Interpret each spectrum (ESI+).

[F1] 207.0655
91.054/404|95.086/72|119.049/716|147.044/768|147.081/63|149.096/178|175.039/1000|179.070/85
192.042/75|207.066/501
Sinapic acid, C11H12O5, [M+H-H2O]+, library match (level 2). SMILES COc1cc(C=CC(=O)O)cc(OC)c1O Isomers are not excluded. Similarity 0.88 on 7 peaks. RT 3.0 min.

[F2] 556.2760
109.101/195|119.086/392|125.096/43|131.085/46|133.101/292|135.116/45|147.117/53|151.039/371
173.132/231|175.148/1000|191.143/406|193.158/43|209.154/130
Assigned ions: 191.143 C13H19O+, 175.148 C13H19+, 173.132 C13H17+, 151.039 C8H7O3+, 133.101 C10H13+, 119.086 C9H11+. Likely formula C27H38O11 ([M+NH4]+, ion C27H42NO11+). Class: Tannins. RT 2.8 min.

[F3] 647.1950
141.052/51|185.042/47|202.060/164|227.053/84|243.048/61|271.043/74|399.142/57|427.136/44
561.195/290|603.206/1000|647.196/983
Assigned ions: 603.206 C28H36NaO13+, 227.053 C8H12NaO6+. Likely formula C29H36O15 ([M+Na]+, ion C29H36NaO15+). RT 2.4 min.
Ranked candidates for C29H36O15 [M+Na]+: COc1cc(C=CCO)ccc1OC(CO)C(O)c1ccc(OC2OC(COC(=O)CC(=O)O)C(O)C(O)C2O)c(OC)c1 (in silico): 0.15; not listed: 0.85

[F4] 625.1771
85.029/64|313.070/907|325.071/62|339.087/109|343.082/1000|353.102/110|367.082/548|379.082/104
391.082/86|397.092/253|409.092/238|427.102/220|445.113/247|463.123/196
Ion formula C28H33O16+; adduct and structure open. Class: Flavonoids. RT 2.4 min.

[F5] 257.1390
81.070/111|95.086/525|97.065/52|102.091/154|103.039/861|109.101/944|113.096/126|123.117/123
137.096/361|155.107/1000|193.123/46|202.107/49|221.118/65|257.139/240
Fragments: 155.107 C9H15O2+, 109.101 C8H13+. Ion formula probably C13H21O5+. RT 2.1 min.

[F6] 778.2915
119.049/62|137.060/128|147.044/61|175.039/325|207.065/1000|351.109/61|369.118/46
Assigned ions: 207.065 C11H11O4+, 175.039 C10H7O3+, 137.060 C8H9O2+. Likely formula C37H44O17 ([M+NH4]+, ion C37H48NO17+). RT 2.7 min.

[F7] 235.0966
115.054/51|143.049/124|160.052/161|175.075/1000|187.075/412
Ion formula C13H15O4+; adduct and structure open. RT 1.9 min.

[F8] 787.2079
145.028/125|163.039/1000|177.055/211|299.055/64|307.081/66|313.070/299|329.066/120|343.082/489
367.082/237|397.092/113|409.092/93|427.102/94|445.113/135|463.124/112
Likely formula C37H38O19 ([M+H]+, ion C37H39O19+). RT 2.5 min.
Ranked candidates for C37H38O19 [M+H]+: COc1cc(-c2cc(=O)c3c(O)c(C4OC(CO)C(O)C(O)C4OC4OC(COC(=O)C=Cc5ccc(O)c(O)c5)C(O)C(O)C4O)c(O)cc3o2)ccc1O (in silico): 0.09; COc1cc2oc(-c3ccc(O)c(O)c3)cc(=O)c2c(O)c1C1OC(CO)C(O)C(O)C1OC1OC(COC(=O)C=Cc2ccc(O)c(O)c2)C(O)C(O)C1O (in silico): 0.06; not listed: 0.85

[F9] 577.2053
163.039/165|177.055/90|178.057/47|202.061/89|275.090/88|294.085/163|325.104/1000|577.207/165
Likely formula C30H34O10 ([M+Na]+, ion C30H34NaO10+). RT 2.7 min.
Ranked candidates for C30H34O10 [M+Na]+: COC1=CC2(C=CC1=O)C(CO)C(c1ccc(O)c(OC)c1)OC2C(CO)Oc1ccc(C=CCO)cc1OC: 0.12; not listed: 0.88

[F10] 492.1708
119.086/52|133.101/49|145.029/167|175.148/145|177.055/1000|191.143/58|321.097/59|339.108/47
Likely formula C20H26O13 ([M+NH4]+, ion C20H30NO13+). RT 2.1 min.
Ranked candidates for C20H26O13 [M+NH4]+: COc1cc(C=CC(=O)OCC2OC(OCC(O)C(O)C(=O)O)C(O)C(O)C2O)ccc1O (in silico): 0.12; COc1cc(C=CC(=O)OCC2OC(OC(C(=O)O)C(O)CO)C(O)C(O)C2O)ccc1O (in silico): 0.03; not listed: 0.85

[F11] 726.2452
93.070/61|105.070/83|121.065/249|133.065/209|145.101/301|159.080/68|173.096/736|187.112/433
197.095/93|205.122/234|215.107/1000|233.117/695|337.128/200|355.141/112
Ion C29H44NO20+; neutral C29H40O20, RDBE 10; structure open. RT 2.9 min.

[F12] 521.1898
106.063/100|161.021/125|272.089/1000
Ion formula C26H30N2NaO8+; adduct and structure open. RT 2.6 min.

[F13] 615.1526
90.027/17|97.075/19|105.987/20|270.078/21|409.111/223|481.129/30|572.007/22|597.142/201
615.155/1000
Formula only (level 4): C29H25F3N4O6S, [M+H]+. RT 2.2 min.

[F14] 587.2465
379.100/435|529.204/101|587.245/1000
Likely formula C29H40O11 ([M+Na]+, ion C29H40NaO11+). RT 3.1 min.

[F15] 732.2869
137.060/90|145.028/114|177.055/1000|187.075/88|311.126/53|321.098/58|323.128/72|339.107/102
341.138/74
Likely formula C36H42O15 ([M+NH4]+, ion C36H46NO15+). RT 2.9 min.

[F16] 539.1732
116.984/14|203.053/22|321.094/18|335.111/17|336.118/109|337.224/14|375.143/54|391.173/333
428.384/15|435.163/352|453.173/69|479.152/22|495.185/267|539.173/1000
Likely formula C23H32O13 ([M+Na]+, ion C23H32NaO13+). This ion alone may not settle the call. RT 2.9 min.

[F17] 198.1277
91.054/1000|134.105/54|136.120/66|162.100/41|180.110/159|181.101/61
Ion formula C14H16N+; adduct and structure open. RT 2.5 min.

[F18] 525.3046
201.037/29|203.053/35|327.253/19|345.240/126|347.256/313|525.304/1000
Fragment formulas: 347.256 C20H36NaO3+, 345.240 C20H34NaO3+. Likely formula C26H46O9 ([M+Na]+, ion C26H46NaO9+). RT 3.0 min.

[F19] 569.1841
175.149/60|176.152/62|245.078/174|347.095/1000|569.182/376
Likely formula C24H34O14 ([M+Na]+, ion C24H34NaO14+). RT 2.9 min.

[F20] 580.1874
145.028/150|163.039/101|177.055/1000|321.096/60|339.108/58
Likely formula C23H30O16 ([M+NH4]+, ion C23H34NO16+). This ion alone may not settle the call. RT 2.2 min.

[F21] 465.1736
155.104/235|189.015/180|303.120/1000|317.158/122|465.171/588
Fragments: 303.120 C15H20NaO5+, 189.015 C8H6NaO4+, 155.104 C7H16NaO2+. Likely formula C21H30O10 ([M+Na]+, ion C21H30NaO10+). RT 3.0 min.

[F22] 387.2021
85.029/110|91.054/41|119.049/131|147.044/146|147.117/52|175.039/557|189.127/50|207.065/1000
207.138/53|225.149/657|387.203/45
Fragment formulas: 225.149 C13H21O3+, 207.065 C11H11O4+, 175.039 C10H7O3+, 147.044 C9H7O2+. Likely formula C19H30O8 ([M+H]+, ion C19H31O8+). RT 2.2 min.
Ranked candidates for C19H30O8 [M+H]+: CC1=CC(=O)CC(C)(C)C1=CC(O)C(C)OC1OC(CO)C(O)C(O)C1O: 0.10; not listed: 0.90

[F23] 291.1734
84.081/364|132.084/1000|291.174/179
Likely formula C13H26N2O3S ([M+H]+, ion C13H27N2O3S+). Class: Carboxylic acids and derivatives. RT 1.9 min.

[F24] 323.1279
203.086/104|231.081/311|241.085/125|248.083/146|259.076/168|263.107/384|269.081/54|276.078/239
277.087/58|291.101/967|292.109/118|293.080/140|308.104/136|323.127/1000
Ion formula C20H19O4+; adduct and structure open. RT 1.9 min.

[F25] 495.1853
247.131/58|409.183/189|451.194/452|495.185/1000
Assigned ions: 451.194 C21H32NaO9+, 409.183 C19H30NaO8+, 247.131 C13H20NaO3+. Likely formula C22H32O11 ([M+Na]+, ion C22H32NaO11+). RT 2.6 min.

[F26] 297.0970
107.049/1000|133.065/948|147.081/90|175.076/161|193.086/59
Fragment formulas: 193.086 C11H13O3+, 175.076 C11H11O2+, 147.081 C10H11O+, 133.065 C9H9O+, 107.049 C7H7O+. Ion formula C14H17O7+; adduct and structure open. RT 2.6 min.

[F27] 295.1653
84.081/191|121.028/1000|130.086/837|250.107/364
Main product ions: 130.086 C6H12NO2+, 121.028 C7H5O2+. Ion C15H23N2O4+; neutral C15H22N2O4, RDBE 6; structure open. RT 2.6 min.

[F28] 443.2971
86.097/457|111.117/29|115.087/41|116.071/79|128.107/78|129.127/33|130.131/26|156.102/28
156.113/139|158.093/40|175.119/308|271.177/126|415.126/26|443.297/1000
Likely formula C20H38N6O5 ([M+H]+, ion C20H39N6O5+). RT 2.2 min.
Ranked candidates for C20H38N6O5 [M+H]+: Leupeptin acid, CC(=O)NC(CC(C)C)C(=O)NC(CC(C)C)C(=O)NC(CCCN=C(N)N)C(=O)O: 0.30; not listed: 0.70

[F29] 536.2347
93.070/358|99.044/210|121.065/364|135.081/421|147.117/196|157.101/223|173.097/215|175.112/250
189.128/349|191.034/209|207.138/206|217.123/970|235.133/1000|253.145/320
Likely formula C23H34O13 ([M+NH4]+, ion C23H38NO13+). RT 3.0 min.

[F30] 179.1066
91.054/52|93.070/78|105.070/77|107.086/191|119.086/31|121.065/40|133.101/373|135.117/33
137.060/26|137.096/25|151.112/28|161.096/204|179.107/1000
Fragment formulas: 161.096 C11H13O+, 133.101 C10H13+, 107.086 C8H11+, 105.070 C8H9+, 93.070 C7H9+, 91.054 C7H7+. Ion formula C11H15O2+; adduct and structure open. RT 2.5 min.

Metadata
Sample origin: Cucumis melo (melon)
Mass spectrometer: Q Exactive
Run details: material: leaves; treatment: co-inoculation Pseudomonas chlororaphis 1606 + Bacillus subtilis triple mutant; time: 5 days
Dataset: bacterized leaves
